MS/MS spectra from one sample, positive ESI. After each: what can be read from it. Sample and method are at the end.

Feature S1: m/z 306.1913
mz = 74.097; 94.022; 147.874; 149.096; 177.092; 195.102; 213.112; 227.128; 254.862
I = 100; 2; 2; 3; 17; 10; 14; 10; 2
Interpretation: Ion formula C14H28NO6+; adduct and structure open. (p = 0.97). RT = 2.4 min.
Peak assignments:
177.092: C11H13O2+
195.102: C11H15O3+
213.112: C11H17O4+ (C3H11NO2 lost)
227.128: C12H19O4+ (C2H9NO2 lost)

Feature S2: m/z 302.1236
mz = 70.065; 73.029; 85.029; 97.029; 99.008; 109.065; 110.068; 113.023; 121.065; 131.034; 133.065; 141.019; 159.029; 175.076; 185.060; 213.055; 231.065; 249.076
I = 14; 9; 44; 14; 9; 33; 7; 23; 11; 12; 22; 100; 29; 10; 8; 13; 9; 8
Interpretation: Ion formula C13H20NO7+; adduct and structure open. Class: Organooxygen compounds. (p = 1.00). RT = 2.5 min.
Peak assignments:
73.029: C3H5O2+
85.029: C4H5O2+
97.029: C5H5O2+
99.008: C4H3O3+
109.065: C7H9O+
113.023: C5H5O3+
121.065: C8H9O+
131.034: C5H7O4+
133.065: C9H9O+
141.019: C6H5O4+
159.029: C6H7O5+
175.076: C11H11O2+
185.060: C12H9O2+
213.055: C13H9O3+ (H11NO4 lost)
231.065: C13H11O4+ (H9NO3 lost)
249.076: C13H13O5+ (2 H2O + NH3 lost)

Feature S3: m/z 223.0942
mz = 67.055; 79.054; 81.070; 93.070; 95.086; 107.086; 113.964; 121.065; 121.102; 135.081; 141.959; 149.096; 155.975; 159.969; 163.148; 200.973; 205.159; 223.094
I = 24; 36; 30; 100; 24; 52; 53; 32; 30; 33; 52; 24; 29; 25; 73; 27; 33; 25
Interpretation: Ion formula C10H16NaO4+; adduct and structure open. Another ion of the same compound would help confirm this. (p = 0.97). RT = 3.6 min.
Peak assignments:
67.055: C5H7+
79.054: C6H7+
81.070: C6H9+
93.070: C7H9+
95.086: C7H11+
107.086: C8H11+
121.065: C8H9O+
121.102: C9H13+
135.081: C9H11O+ (CH5NaO3 lost)
149.096: C10H13O+ (H3NaO3 lost)
223.094: C10H16NaO4+ (precursor)

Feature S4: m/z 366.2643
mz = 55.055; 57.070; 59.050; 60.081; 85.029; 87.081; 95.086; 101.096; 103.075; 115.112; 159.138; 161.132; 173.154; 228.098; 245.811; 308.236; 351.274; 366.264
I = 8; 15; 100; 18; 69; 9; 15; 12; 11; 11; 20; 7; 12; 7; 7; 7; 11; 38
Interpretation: Ion formula C21H36NO4+; adduct and structure open. (p = 0.93). RT = 4.4 min.
Peak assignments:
55.055: C4H7+
57.070: C4H9+
59.050: C3H7O+
60.081: C3H10N+
85.029: C4H5O2+
87.081: C5H11O+
95.086: C7H11+
101.096: C6H13O+
103.075: C5H11O2+
115.112: C7H15O+
159.138: C9H19O2+
161.132: C12H17+
173.154: C10H21O2+
366.264: C21H36NO4+ (precursor)

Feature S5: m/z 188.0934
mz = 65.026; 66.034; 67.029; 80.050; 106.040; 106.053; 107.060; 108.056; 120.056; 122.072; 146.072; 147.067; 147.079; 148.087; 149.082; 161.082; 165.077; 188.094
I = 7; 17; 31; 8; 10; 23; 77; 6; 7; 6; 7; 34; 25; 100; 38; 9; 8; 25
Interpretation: Ion formula probably C9H10N5+. Possibly formed in the source. (p = 0.80). RT = 7.5 min.
Peak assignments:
66.034: C4H4N+
67.029: C3H3N2+
80.050: C5H6N+
106.040: C5H4N3+ (C4H6N2 lost)
106.053: C6H6N2+•
107.060: C6H7N2+ (C3H3N3 lost)
120.056: C6H6N3+ (C3H4N2 lost)
122.072: C6H8N3+ (C3H2N2 lost)
146.072: C8H8N3+ (CH2N2 lost)
147.067: C7H7N4+ (C2H3N lost)
147.079: C8H9N3+•
148.087: C8H10N3+ (CN2 lost)
149.082: C7H9N4+ (C2HN lost)
161.082: C8H9N4+ (HCN lost)
188.094: C9H10N5+ (precursor)

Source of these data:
Organism: Homo sapiens
Acquired on: Q Exactive
Study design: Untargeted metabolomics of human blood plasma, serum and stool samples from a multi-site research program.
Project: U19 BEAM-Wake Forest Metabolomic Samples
